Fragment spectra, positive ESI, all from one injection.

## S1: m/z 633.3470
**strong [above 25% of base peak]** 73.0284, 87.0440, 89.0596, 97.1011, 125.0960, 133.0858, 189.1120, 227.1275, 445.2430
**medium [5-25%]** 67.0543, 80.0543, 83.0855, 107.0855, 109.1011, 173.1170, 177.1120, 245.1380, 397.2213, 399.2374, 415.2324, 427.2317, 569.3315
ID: Ion formula probably C31H53O13+. Another ion of the same compound would help confirm this. Confidence 0.79. RT = 5.6 min.
Assigned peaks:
- 67.0543: C5H7+
- 73.0284: C3H5O2+
- 83.0855: C6H11+
- 87.0440: C4H7O2+
- 89.0596: C4H9O2+
- 97.1011: C7H13+
- 107.0855: C8H11+
- 109.1011: C8H13+
- 125.0960: C8H13O+
- 133.0858: C6H13O3+
- 173.1170: C9H17O3+
- 177.1120: C8H17O4+
- 189.1120: C9H17O4+
- 227.1275: C12H19O4+
- 245.1380: C12H21O5+
- 397.2213: C21H33O7+
- 399.2374: C21H35O7+
- 415.2324: C21H35O8+
- 427.2317: C22H35O8+
- 445.2430: C22H37O9+
- 569.3315: C30H49O10+

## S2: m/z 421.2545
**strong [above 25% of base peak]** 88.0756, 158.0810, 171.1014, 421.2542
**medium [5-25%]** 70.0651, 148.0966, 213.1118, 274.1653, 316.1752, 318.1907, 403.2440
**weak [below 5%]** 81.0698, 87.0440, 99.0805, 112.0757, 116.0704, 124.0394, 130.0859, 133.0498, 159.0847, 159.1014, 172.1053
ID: C19H37N2O8+ fits the precursor and fragments; [M+H]+ of C19H36N2O8. Structure not assigned. RT = 2.3 min.
Assigned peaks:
- 70.0651: C4H8N+
- 81.0698: C6H9+
- 88.0756: C4H10NO+
- 99.0805: C6H11O+
- 112.0757: C6H10NO+
- 116.0704: C5H10NO2+
- 124.0394: C6H6NO2+
- 130.0859: C6H12NO2+
- 148.0966: C6H14NO3+
- 158.0810: C7H12NO3+
- 159.1014: C8H15O3+
- 171.1014: C9H15O3+
- 213.1118: C11H17O4+
- 274.1653: C13H24NO5+
- 316.1752: C15H26NO6+
- 318.1907: C15H28NO6+
- 403.2440: C19H35N2O7+
- 421.2542: C19H37N2O8+ (precursor)

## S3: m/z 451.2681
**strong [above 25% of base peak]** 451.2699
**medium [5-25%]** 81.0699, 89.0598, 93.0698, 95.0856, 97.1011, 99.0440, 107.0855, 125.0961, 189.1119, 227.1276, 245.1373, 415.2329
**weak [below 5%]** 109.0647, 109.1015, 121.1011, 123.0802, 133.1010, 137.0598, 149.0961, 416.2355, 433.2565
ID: Precursor ion composition C25H39O7+; no structure assigned. RT = 5.3 min.
Assigned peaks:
- 81.0699: C6H9+
- 93.0698: C7H9+
- 95.0856: C7H11+
- 97.1011: C7H13+
- 99.0440: C5H7O2+
- 107.0855: C8H11+
- 109.0647: C7H9O+
- 109.1015: C8H13+
- 121.1011: C9H13+
- 123.0802: C8H11O+
- 125.0961: C8H13O+
- 133.1010: C10H13+
- 137.0598: C8H9O2+
- 149.0961: C10H13O+
- 189.1119: C9H17O4+
- 227.1276: C12H19O4+
- 245.1373: C12H21O5+
- 451.2699: C25H39O7+ (precursor)

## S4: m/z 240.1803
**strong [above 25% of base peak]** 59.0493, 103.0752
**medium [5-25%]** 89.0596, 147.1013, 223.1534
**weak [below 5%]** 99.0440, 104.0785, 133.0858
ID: Tetraglyme, COCCOCCOCCOCCOC; C10H22O5, [M+NH4]+. No standard was run. Likely class: Organooxygen compounds. Confidence 0.98. RT = 2.5 min.
Chance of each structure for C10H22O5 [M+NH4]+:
- 0.98 Tetraglyme, COCCOCCOCCOCCOC
- 0.02 not listed
Assigned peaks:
- 59.0493: C3H7O+
- 89.0596: C4H9O2+ (*COCCOC)
- 103.0752: C5H11O2+ (*CCOCCOC)
- 147.1013: C7H15O3+ (*CCOCCOCCOC)
- 223.1534: C10H23O5+

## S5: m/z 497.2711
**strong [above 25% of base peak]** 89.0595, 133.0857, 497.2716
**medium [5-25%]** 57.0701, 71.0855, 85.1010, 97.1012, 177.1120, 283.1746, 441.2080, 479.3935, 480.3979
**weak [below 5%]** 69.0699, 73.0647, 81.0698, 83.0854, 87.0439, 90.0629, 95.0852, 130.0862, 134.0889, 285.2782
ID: C24H42NaO9+; most likely C24H42O9 as [M+Na]+. No structure assigned. Confidence 0.91. RT = 7.7 min.
Assigned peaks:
- 57.0701: C4H9+
- 69.0699: C5H9+
- 71.0855: C5H11+
- 73.0647: C4H9O+
- 83.0854: C6H11+
- 85.1010: C6H13+
- 87.0439: C4H7O2+
- 89.0595: C4H9O2+
- 97.1012: C7H13+
- 133.0857: C6H13O3+
- 177.1120: C8H17O4+
- 283.1746: C12H27O7+
- 285.2782: C18H37O2+
- 441.2080: C20H34NaO9+
- 497.2716: C24H42NaO9+ (precursor)

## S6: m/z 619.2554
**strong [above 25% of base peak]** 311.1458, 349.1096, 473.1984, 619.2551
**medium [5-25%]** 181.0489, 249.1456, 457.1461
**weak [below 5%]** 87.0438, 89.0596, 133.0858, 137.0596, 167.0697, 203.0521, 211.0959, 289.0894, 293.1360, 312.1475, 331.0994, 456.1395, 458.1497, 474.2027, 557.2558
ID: C26H44NaO15+; most likely C26H44O15 as [M+Na]+. No structure assigned. Confidence 0.93. RT = 3.2 min.
Assigned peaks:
- 87.0438: C4H7O2+
- 89.0596: C4H9O2+
- 133.0858: C6H13O3+
- 137.0596: C8H9O2+
- 167.0697: C9H11O3+
- 181.0489: C9H9O4+
- 203.0521: C6H12NaO6+
- 211.0959: C11H15O4+
- 249.1456: C13H22NaO3+
- 289.0894: C10H18NaO8+
- 293.1360: C14H22NaO5+
- 311.1458: C14H24NaO6+
- 331.0994: C12H20NaO9+
- 349.1096: C12H22NaO10+
- 473.1984: C20H34NaO11+
- 557.2558: C25H42NaO12+
- 619.2551: C26H44NaO15+ (precursor)

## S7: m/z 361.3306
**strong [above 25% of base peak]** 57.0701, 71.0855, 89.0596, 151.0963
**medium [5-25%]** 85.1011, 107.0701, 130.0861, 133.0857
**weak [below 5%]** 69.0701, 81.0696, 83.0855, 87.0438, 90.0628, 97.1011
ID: The ion is C21H45O4+. Likely class: Organooxygen compounds. Confidence 0.99. RT = 8.1 min.
Assigned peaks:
- 57.0701: C4H9+
- 71.0855: C5H11+
- 85.1011: C6H13+
- 107.0701: C4H11O3+
- 151.0963: C6H15O4+

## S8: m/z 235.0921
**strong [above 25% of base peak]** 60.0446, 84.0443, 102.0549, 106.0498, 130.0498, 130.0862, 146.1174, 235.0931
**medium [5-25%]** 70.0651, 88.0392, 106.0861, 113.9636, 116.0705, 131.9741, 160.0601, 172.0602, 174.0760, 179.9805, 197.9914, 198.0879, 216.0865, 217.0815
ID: C8H15N2O6+; most likely C8H14N2O6 as [M+H]+. No structure assigned. Confidence 0.97. RT = 0.3 min.
Chance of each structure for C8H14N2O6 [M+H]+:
- 0.31 NC(CCC(=O)NC(CO)C(=O)O)C(=O)O
- 0.04 H-glu-ser-oh, NC(CCC(=O)O)C(=O)NC(CO)C(=O)O
- 0.04 NC(CCC(=O)OC(=O)C(N)CO)C(=O)O
- 0.04 NC(CCC(=O)OCC(N)C(=O)O)C(=O)O
- 0.57 not listed
Assigned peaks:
- 60.0446: C2H6NO+
- 70.0651: C4H8N+
- 84.0443: C4H6NO+
- 88.0392: C3H6NO2+
- 102.0549: C4H8NO2+
- 106.0498: C3H8NO3+
- 106.0861: C4H12NO2+
- 116.0705: C5H10NO2+
- 130.0498: C5H8NO3+
- 130.0862: C6H12NO2+
- 160.0601: C6H10NO4+
- 172.0602: C7H10NO4+
- 174.0760: C7H12NO4+
- 217.0815: C8H13N2O5+
- 235.0931: C8H15N2O6+ (precursor)

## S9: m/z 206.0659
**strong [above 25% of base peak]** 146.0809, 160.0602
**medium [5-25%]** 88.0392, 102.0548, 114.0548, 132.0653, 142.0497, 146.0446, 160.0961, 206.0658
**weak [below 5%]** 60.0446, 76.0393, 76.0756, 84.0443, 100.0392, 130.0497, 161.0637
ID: C7H12NO6+; most likely C7H11NO6 as [M+H]+. No structure assigned. Likely class: Carboxylic acids and derivatives. Confidence 0.98. RT = 0.4 min.
Chance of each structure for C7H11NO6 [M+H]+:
- 0.21 2-[bis(carboxymethyl)amino]propanoic acid, CC(C(=O)O)N(CC(=O)O)CC(=O)O
- 0.10 N-(2-Carboxyethyl)iminodiacetic acid, O=C(O)CCN(CC(=O)O)CC(=O)O
- 0.69 not listed
Assigned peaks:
- 84.0443: C4H6NO+
- 88.0392: C3H6NO2+
- 102.0548: C4H8NO2+
- 114.0548: C5H8NO2+
- 130.0497: C5H8NO3+
- 132.0653: C5H10NO3+
- 142.0497: C6H8NO3+
- 146.0446: C5H8NO4+
- 160.0602: C6H10NO4+
- 206.0658: C7H12NO6+ (precursor)

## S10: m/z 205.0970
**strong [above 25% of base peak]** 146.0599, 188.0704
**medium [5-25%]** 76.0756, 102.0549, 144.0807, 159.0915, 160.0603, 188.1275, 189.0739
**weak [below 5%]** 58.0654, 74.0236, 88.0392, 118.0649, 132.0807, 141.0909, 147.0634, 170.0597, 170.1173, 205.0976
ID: C11H13N2O2+; most likely C11H12N2O2 as [M+H]+. No structure assigned. Confidence 0.97. RT = 0.6 min.
Chance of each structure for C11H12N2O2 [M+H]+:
- 0.41 Tryptophan, NC(Cc1c[nH]c2ccccc12)C(=O)O
- 0.05 2-(1H-indol-3-ylmethylamino)acetic acid, O=C(O)CNCc1c[nH]c2ccccc12
- 0.54 not listed
Assigned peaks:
- 102.0549: C4H8NO2+
- 144.0807: C10H10N+
- 146.0599: C9H8NO+
- 159.0915: C10H11N2+
- 188.0704: C11H10NO2+
- 205.0976: C11H13N2O2+ (precursor)

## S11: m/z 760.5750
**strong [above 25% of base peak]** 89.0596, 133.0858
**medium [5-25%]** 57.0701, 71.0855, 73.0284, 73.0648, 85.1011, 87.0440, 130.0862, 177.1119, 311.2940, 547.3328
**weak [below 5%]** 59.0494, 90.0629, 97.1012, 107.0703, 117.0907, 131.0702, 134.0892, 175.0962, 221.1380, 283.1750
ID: C38H82NO13+; most likely C38H78O13 as [M+NH4]+. No structure assigned. Likely class: Organooxygen compounds. Confidence 0.93. RT = 7.8 min.
Chance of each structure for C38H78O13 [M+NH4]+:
- 0.30 CCCCCCCCCCCCCCOCCOCCOCCOCCOCCOCCOCCOCCOCCOCCOCCOCCO
- 0.70 not listed
Assigned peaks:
- 57.0701: C4H9+
- 59.0494: C3H7O+
- 71.0855: C5H11+
- 73.0284: C3H5O2+
- 73.0648: C4H9O+
- 85.1011: C6H13+
- 87.0440: C4H7O2+
- 89.0596: C4H9O2+
- 117.0907: C6H13O2+
- 131.0702: C6H11O3+
- 133.0858: C6H13O3+
- 177.1119: C8H17O4+
- 221.1380: C10H21O5+
- 311.2940: C20H39O2+
- 547.3328: C24H51O13+

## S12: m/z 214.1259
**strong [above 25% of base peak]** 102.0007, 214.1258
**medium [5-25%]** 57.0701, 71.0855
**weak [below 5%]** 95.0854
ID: Octhilinone, CCCCCCCCn1sccc1=O; C11H19NOS, [M+H]+. No standard was run. Confidence 0.97. RT = 5.5 min.
Chance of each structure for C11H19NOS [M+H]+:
- 0.97 Octhilinone, CCCCCCCCn1sccc1=O
- 0.03 not listed
Assigned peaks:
- 57.0701: C4H9+ (*CCCC)
- 71.0855: C5H11+ (*CCCCC)
- 102.0007: C3H4NOS+
- 214.1258: C11H20NOS+ (precursor)

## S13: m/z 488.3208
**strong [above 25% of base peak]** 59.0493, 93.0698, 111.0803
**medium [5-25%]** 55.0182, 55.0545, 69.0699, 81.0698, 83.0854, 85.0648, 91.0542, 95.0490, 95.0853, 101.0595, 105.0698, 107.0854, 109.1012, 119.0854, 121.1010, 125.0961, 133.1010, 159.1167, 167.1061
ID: Best formula C25H42O8 as [M+NH4]+; not identified further. RT = 6.3 min.
Assigned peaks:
- 55.0182: C3H3O+
- 55.0545: C4H7+
- 59.0493: C3H7O+
- 69.0699: C5H9+
- 81.0698: C6H9+
- 83.0854: C6H11+
- 85.0648: C5H9O+
- 91.0542: C7H7+
- 93.0698: C7H9+
- 95.0490: C6H7O+
- 95.0853: C7H11+
- 101.0595: C5H9O2+
- 105.0698: C8H9+
- 107.0854: C8H11+
- 109.1012: C8H13+
- 111.0803: C7H11O+
- 119.0854: C9H11+
- 121.1010: C9H13+
- 125.0961: C8H13O+
- 133.1010: C10H13+
- 159.1167: C12H15+
- 167.1061: C10H15O2+

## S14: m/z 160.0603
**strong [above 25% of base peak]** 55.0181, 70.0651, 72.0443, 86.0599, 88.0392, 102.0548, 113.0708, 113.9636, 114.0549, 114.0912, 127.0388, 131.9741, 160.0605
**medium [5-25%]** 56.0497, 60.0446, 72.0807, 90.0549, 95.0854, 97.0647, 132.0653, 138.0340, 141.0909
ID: The ion is C6H10NO4+. Confidence 0.99. RT = 0.4 min.
Assigned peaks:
- 55.0181: C3H3O+
- 56.0497: C3H6N+
- 60.0446: C2H6NO+
- 70.0651: C4H8N+
- 72.0443: C3H6NO+
- 72.0807: C4H10N+
- 86.0599: C4H8NO+
- 88.0392: C3H6NO2+
- 90.0549: C3H8NO2+
- 102.0548: C4H8NO2+
- 114.0549: C5H8NO2+
- 132.0653: C5H10NO3+
- 160.0605: C6H10NO4+ (precursor)

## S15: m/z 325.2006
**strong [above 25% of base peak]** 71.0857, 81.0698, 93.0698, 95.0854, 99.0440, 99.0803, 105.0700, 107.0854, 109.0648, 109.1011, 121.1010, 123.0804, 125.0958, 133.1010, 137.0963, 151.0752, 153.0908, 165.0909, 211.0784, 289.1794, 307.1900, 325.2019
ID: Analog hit: FA 18:3;O2 | [M+H-H2O]+ | delta +31.9898 | +O2. That gives C18H29O5+. The formula is firmer than the structure. RT = 5.3 min.
Assigned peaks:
- 81.0698: C6H9+
- 93.0698: C7H9+
- 95.0854: C7H11+
- 99.0440: C5H7O2+
- 105.0700: C8H9+
- 107.0854: C8H11+
- 109.0648: C7H9O+
- 109.1011: C8H13+
- 121.1010: C9H13+
- 123.0804: C8H11O+
- 125.0958: C8H13O+
- 133.1010: C10H13+
- 137.0963: C9H13O+
- 151.0752: C9H11O2+
- 153.0908: C9H13O2+
- 165.0909: C10H13O2+
- 307.1900: C18H27O4+
- 325.2019: C18H29O5+ (precursor)

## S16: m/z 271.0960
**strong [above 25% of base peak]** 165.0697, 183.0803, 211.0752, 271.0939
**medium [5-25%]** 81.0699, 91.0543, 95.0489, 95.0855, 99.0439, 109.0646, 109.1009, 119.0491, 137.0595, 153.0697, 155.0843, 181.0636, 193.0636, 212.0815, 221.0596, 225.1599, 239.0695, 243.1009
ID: No annotation. RT = 2.7 min

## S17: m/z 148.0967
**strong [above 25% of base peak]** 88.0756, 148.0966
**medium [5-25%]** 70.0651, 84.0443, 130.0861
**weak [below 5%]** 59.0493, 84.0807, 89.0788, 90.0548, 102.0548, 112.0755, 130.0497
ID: The ion is C6H14NO3+. Likely class: Carboxylic acids and derivatives. Confidence 1.00. RT = 0.3 min.
Assigned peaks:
- 70.0651: C4H8N+
- 84.0443: C4H6NO+
- 88.0756: C4H10NO+
- 102.0548: C4H8NO2+
- 130.0861: C6H12NO2+
- 148.0966: C6H14NO3+ (precursor)

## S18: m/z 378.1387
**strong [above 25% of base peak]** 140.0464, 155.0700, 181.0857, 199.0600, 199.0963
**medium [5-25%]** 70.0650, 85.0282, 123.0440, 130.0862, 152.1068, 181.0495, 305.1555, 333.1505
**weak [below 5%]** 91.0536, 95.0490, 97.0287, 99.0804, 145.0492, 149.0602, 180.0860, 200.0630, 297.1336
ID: The ion is C15H24NO10+. Likely class: Tannins. Confidence 1.00. RT = 0.7 min.
Assigned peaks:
- 85.0282: C4H5O2+
- 95.0490: C6H7O+
- 123.0440: C7H7O2+
- 140.0464: C7H8O3+•
- 145.0492: C6H9O4+
- 149.0602: C9H9O2+
- 152.1068: C9H14NO+
- 155.0700: C8H11O3+
- 181.0495: C9H9O4+
- 181.0857: C10H13O3+
- 199.0600: C9H11O5+
- 199.0963: C10H15O4+

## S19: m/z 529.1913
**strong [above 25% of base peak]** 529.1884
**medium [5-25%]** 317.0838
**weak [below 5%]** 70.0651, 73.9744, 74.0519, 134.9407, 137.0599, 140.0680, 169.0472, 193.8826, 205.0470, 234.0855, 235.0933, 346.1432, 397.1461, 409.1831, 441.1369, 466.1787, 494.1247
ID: No annotation. RT = 2.4 min

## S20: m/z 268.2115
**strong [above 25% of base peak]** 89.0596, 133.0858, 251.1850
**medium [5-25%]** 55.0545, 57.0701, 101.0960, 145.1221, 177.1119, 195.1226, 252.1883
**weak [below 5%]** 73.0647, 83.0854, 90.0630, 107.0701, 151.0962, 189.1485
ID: Tetraethyleneglycol monobutyl ether, CCCCOCCOCCOCCOCCO; C12H26O5, [M+NH4]+. No standard was run. Likely class: Organooxygen compounds. Confidence 0.92. RT = 3.7 min.
Chance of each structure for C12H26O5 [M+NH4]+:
- 0.92 Tetraethyleneglycol monobutyl ether, CCCCOCCOCCOCCOCCO
- 0.08 not listed
Assigned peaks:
- 55.0545: C4H7+
- 57.0701: C4H9+ (*CCCC)
- 83.0854: C6H11+
- 89.0596: C4H9O2+ (*CCOCCO)
- 101.0960: C6H13O+ (*CCOCCCC)
- 107.0701: C4H11O3+ (*OCCOCCO)
- 133.0858: C6H13O3+ (*CCOCCOCCO)
- 145.1221: C8H17O2+ (*CCOCCOCCCC)
- 195.1226: C8H19O5+ (*OCCOCCOCCOCCO)
- 251.1850: C12H27O5+

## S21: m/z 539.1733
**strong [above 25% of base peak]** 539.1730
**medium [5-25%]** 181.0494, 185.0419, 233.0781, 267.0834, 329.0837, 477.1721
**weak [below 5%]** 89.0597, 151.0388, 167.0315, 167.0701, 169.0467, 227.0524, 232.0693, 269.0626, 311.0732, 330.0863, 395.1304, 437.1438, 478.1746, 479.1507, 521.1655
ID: C23H32NaO13+; most likely C23H32O13 as [M+Na]+. No structure assigned. Likely class: Saccharolipids. Confidence 0.98. RT = 3.4 min.
Chance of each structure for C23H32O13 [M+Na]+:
- 0.44 COc1cc(C=CCO)cc(OC)c1OC1OC(COC(=O)CC(C)(O)CC(=O)O)C(O)C(O)C1O
- 0.05 COC(=O)CCc1ccc(OC)cc1OC1OC(COC(=O)CC(C)(O)CC(=O)O)C(O)C(O)C1O
- 0.51 not listed
Assigned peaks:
- 89.0597: C4H9O2+
- 151.0388: C8H7O3+
- 167.0701: C9H11O3+
- 181.0494: C9H9O4+
- 185.0419: C6H10NaO5+
- 227.0524: C8H12NaO6+
- 233.0781: C11H14NaO4+
- 267.0834: C11H16NaO6+
- 269.0626: C10H14NaO7+
- 311.0732: C12H16NaO8+
- 329.0837: C12H18NaO9+
- 395.1304: C17H24NaO9+
- 437.1438: C21H25O10+
- 477.1721: C22H30NaO10+
- 479.1507: C21H28NaO11+
- 539.1730: C23H32NaO13+ (precursor)

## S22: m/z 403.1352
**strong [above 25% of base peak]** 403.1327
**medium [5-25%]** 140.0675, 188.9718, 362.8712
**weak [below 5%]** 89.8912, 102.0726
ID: Unassigned. RT = 1.9 min

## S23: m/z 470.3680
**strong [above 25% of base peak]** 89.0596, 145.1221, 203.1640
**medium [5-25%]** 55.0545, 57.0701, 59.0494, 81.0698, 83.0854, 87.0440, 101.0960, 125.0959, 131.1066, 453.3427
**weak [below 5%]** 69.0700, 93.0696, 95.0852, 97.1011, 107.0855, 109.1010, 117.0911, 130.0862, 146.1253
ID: C23H52NO8+; most likely C23H48O8 as [M+NH4]+. No structure assigned. Likely class: Organooxygen compounds. Confidence 0.97. RT = 5.7 min.
Assigned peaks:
- 55.0545: C4H7+
- 57.0701: C4H9+
- 59.0494: C3H7O+
- 81.0698: C6H9+
- 83.0854: C6H11+
- 87.0440: C4H7O2+
- 89.0596: C4H9O2+
- 101.0960: C6H13O+
- 107.0855: C8H11+
- 125.0959: C8H13O+
- 131.1066: C7H15O2+
- 145.1221: C8H17O2+
- 203.1640: C11H23O3+
- 453.3427: C23H49O8+

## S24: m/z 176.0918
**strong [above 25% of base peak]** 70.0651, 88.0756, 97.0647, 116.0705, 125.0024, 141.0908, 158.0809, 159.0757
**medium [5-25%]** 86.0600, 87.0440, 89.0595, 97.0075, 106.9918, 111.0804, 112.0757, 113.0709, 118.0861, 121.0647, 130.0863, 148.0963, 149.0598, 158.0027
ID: The ion is C7H14NO4+. Likely class: Carboxylic acids and derivatives. Possibly formed in the source. Confidence 0.97. RT = 0.5 min.
Assigned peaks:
- 70.0651: C4H8N+
- 86.0600: C4H8NO+
- 87.0440: C4H7O2+
- 88.0756: C4H10NO+
- 89.0595: C4H9O2+
- 97.0647: C6H9O+
- 112.0757: C6H10NO+
- 116.0705: C5H10NO2+
- 118.0861: C5H12NO2+
- 130.0863: C6H12NO2+
- 148.0963: C6H14NO3+
- 158.0809: C7H12NO3+

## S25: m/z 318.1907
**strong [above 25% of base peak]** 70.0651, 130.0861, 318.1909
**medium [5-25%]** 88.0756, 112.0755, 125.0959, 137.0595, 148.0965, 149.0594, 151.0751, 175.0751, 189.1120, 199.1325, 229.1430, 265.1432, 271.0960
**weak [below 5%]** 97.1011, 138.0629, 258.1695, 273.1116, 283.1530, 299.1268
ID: C15H28NO6+; most likely C15H27NO6 as [M+H]+. No structure assigned. Confidence 0.93. RT = 3.1 min.
Assigned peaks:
- 70.0651: C4H8N+
- 88.0756: C4H10NO+
- 97.1011: C7H13+
- 112.0755: C6H10NO+
- 125.0959: C8H13O+
- 130.0861: C6H12NO2+
- 137.0595: C8H9O2+
- 148.0965: C6H14NO3+
- 149.0594: C9H9O2+
- 151.0751: C9H11O2+
- 189.1120: C9H17O4+
- 199.1325: C11H19O3+
- 229.1430: C12H21O4+
- 258.1695: C13H24NO4+
- 265.1432: C15H21O4+
- 318.1909: C15H28NO6+ (precursor)

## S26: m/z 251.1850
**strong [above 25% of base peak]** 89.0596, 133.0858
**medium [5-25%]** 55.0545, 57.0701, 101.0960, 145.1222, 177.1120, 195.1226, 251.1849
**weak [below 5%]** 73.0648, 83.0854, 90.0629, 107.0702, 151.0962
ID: Neutral formula C12H26O5 ([M+H]+); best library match Tetraethyleneglycol monobutyl ether, SMILES CCCCOCCOCCOCCOCCO. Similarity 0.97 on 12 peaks. May be an in-source fragment of S20. RT = 3.7 min.
Assigned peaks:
- 55.0545: C4H7+
- 57.0701: C4H9+ (*CCCC)
- 73.0648: C4H9O+ (*OCCCC)
- 83.0854: C6H11+
- 89.0596: C4H9O2+ (*CCOCCO)
- 101.0960: C6H13O+ (*CCOCCCC)
- 107.0702: C4H11O3+ (*OCCOCCO)
- 133.0858: C6H13O3+ (*CCOCCOCCO)
- 145.1222: C8H17O2+ (*CCOCCOCCCC)
- 151.0962: C6H15O4+ (*OCCOCCOCCO)
- 177.1120: C8H17O4+ (*CCOCCOCCOCCO)
- 195.1226: C8H19O5+ (*OCCOCCOCCOCCO)
- 251.1849: C12H27O5+ (precursor)

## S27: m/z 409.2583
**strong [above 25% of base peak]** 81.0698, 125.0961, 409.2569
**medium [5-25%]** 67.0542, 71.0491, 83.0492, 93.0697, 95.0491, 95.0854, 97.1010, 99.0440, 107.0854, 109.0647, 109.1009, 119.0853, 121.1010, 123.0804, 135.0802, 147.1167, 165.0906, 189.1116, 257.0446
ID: Ion formula probably C23H37O6+. Another ion of the same compound would help confirm this. Confidence 0.72. RT = 5.3 min.
Assigned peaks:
- 67.0542: C5H7+
- 71.0491: C4H7O+
- 81.0698: C6H9+
- 83.0492: C5H7O+
- 93.0697: C7H9+
- 95.0491: C6H7O+
- 95.0854: C7H11+
- 97.1010: C7H13+
- 99.0440: C5H7O2+
- 107.0854: C8H11+
- 109.0647: C7H9O+
- 109.1009: C8H13+
- 119.0853: C9H11+
- 121.1010: C9H13+
- 123.0804: C8H11O+
- 125.0961: C8H13O+
- 135.0802: C9H11O+
- 147.1167: C11H15+
- 165.0906: C10H13O2+
- 189.1116: C9H17O4+
- 409.2569: C23H37O6+ (precursor)

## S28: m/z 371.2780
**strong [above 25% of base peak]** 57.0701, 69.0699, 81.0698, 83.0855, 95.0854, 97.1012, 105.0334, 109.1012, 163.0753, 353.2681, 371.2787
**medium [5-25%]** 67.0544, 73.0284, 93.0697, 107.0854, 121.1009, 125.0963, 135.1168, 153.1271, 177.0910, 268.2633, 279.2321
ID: Ion formula probably C21H39O5+. Confidence 0.68. RT = 6.7 min.
Assigned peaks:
- 57.0701: C4H9+
- 67.0544: C5H7+
- 69.0699: C5H9+
- 73.0284: C3H5O2+
- 81.0698: C6H9+
- 83.0855: C6H11+
- 93.0697: C7H9+
- 95.0854: C7H11+
- 97.1012: C7H13+
- 105.0334: C7H5O+
- 107.0854: C8H11+
- 109.1012: C8H13+
- 121.1009: C9H13+
- 125.0963: C8H13O+
- 135.1168: C10H15+
- 153.1271: C10H17O+
- 163.0753: C10H11O2+
- 177.0910: C11H13O2+
- 279.2321: C18H31O2+
- 353.2681: C21H37O4+
- 371.2787: C21H39O5+ (precursor)

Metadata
Source given for the study: built environment
Acquired on: Q Exactive
Preparation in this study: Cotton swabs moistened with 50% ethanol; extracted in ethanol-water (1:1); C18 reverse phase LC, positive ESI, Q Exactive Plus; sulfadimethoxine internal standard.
Material: wood surface swab
Setting: office building
Surface location: couch_Rarmrest
Method: C18 positive ESI Q Exactive Plus
Extract: 50% ethanol
Dataset: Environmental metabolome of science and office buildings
